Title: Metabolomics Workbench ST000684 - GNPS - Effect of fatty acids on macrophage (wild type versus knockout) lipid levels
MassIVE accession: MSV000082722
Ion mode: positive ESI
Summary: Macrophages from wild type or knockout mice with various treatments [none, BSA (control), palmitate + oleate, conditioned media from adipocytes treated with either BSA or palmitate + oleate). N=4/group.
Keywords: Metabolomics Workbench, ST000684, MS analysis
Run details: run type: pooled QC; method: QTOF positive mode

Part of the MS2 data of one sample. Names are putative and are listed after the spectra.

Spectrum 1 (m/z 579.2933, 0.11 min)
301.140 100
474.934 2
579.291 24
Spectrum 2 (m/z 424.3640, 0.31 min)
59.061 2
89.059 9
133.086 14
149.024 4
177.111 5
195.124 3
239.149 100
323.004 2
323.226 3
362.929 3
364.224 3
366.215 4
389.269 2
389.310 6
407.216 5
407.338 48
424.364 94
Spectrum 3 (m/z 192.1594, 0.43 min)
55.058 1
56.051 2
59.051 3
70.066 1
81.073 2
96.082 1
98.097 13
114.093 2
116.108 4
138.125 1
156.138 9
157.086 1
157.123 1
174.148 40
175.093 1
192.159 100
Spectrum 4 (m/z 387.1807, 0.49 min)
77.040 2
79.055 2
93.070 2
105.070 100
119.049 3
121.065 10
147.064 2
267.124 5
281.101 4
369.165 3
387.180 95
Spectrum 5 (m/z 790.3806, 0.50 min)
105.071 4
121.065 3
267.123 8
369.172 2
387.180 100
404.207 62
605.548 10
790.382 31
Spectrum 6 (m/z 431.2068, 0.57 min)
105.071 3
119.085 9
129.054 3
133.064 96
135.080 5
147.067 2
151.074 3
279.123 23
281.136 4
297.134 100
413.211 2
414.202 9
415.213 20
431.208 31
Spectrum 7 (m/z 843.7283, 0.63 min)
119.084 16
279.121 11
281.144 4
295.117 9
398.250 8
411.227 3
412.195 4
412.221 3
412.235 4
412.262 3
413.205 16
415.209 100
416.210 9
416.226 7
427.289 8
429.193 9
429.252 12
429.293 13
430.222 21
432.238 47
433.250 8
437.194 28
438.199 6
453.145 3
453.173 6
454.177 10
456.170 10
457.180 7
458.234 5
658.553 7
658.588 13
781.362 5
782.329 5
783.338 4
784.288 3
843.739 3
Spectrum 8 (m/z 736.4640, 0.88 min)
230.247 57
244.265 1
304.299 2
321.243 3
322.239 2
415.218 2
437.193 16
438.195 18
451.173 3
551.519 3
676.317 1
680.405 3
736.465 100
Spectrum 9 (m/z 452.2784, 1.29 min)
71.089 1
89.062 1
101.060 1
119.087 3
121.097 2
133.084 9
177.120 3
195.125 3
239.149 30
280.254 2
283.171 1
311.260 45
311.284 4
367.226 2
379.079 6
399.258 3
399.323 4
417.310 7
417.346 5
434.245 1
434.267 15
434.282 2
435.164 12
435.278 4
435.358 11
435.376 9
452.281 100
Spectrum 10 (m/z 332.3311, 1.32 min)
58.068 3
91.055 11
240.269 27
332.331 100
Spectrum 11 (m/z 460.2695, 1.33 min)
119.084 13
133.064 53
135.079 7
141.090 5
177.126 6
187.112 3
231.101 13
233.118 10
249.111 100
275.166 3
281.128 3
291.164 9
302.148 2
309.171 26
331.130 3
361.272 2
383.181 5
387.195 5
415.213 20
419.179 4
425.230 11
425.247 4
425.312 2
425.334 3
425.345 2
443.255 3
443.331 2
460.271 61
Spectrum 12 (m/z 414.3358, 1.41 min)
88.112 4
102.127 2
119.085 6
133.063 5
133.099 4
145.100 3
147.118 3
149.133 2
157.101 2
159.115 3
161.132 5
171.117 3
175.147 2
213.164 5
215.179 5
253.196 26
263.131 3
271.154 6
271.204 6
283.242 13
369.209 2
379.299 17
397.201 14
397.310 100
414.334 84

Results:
1 (579.2933): Ion formula C32H44NaO8+; adduct and structure open. Confidence 0.95.
Fragment ions: 301.140 C16H22NaO4+; 579.291 precursor
2 (424.3640): [M+NH4]+ of C22H46O6: Laureth-5, CCCCCCCCCCCCOCCOCCOCCOCCOCCO, or an isomer much like it. Confidence 0.93.
Fragment ions: 239.149 C10H23O6+; 407.338 C22H47O6+; 424.364 precursor
Ranked candidates for C22H46O6 [M+NH4]+: 0.38 Laureth-5, CCCCCCCCCCCCOCCOCCOCCOCCOCCO; 0.04 CCCCCCCCCCC(C)OCCOCCOCCOCCOCCO; 0.58 not listed
3 (192.1594): C9H21NO3, seen as [M+H]+. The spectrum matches Triisopropanolamine, CC(O)CN(CC(C)O)CC(C)O (MSI level 2).
Fragment ions: 98.097 C6H12N+; 156.138 C9H18NO+; 174.148 C9H20NO2+; 192.159 precursor
4 (387.1807): Ion formula C22H27O6+; adduct and structure open. Confidence 0.99.
Fragment ions: 105.070 C8H9+; 121.065 C8H9O+; 267.124 C14H19O5+; 281.101 C14H17O6+; 387.180 precursor
5 (790.3806): Ion C44H56NO12+, likely [2M+NH4]+ of C22H26O6; structure open. Another ion of the same compound would help confirm this.
Fragment ions: 105.071 C8H9+; 267.123 C14H19O5+; 387.180 C22H27O6+; 404.207 C22H30NO6+; 790.382 precursor
6 (431.2068): Ion C24H31O7+, likely [M+H]+ of C24H30O7; structure open.
Fragment ions: 119.085 C9H11+; 133.064 C9H9O+; 135.080 C9H11O+; 279.123 C15H19O5+; 297.134 C15H21O6+; 431.208 precursor
7 (843.7283): Unknown.
8 (736.4640): Not annotated.
9 (452.2784): [M+H]+ of LPE 16:1, C21H42NO7P (rule-based lipid annotation).
Fragment ions: 367.226 C17H36O6P+; 434.267 C21H41NO6P+; 452.281 precursor
10 (332.3311): [M]+ of C23H42N: Benzyl-dimethyl-tetradecylammonium, CCCCCCCCCCCCCC[N+](C)(C)Cc1ccccc1, or an isomer much like it.
Fragment ions: 240.269 C16H34N+; 332.331 precursor
Ranked candidates for C23H42N [M]+: 0.97 Benzyl-dimethyl-tetradecylammonium, CCCCCCCCCCCCCC[N+](C)(C)Cc1ccccc1; 0.03 not listed
11 (460.2695): Ion formula C26H38NO6+; adduct and structure open. Confidence 0.91.
Fragment ions: 133.064 C9H9O+; 141.090 C8H13O2+; 177.126 C12H17O+; 231.101 C14H15O3+; 233.118 C14H17O3+; 249.111 C14H17O4+; 309.171 C20H23NO2+•; 415.213 C24H31O6+; 425.230 C26H33O5+; 460.271 precursor
12 (414.3358): Ion formula C27H44NO2+; adduct and structure open.
Fragment ions: 119.085 C9H11+; 161.132 C12H17+; 213.164 C16H21+; 215.179 C16H23+; 253.196 C19H25+; 283.242 C21H31+; 379.299 C27H39O+; 397.310 C27H41O2+; 414.334 precursor
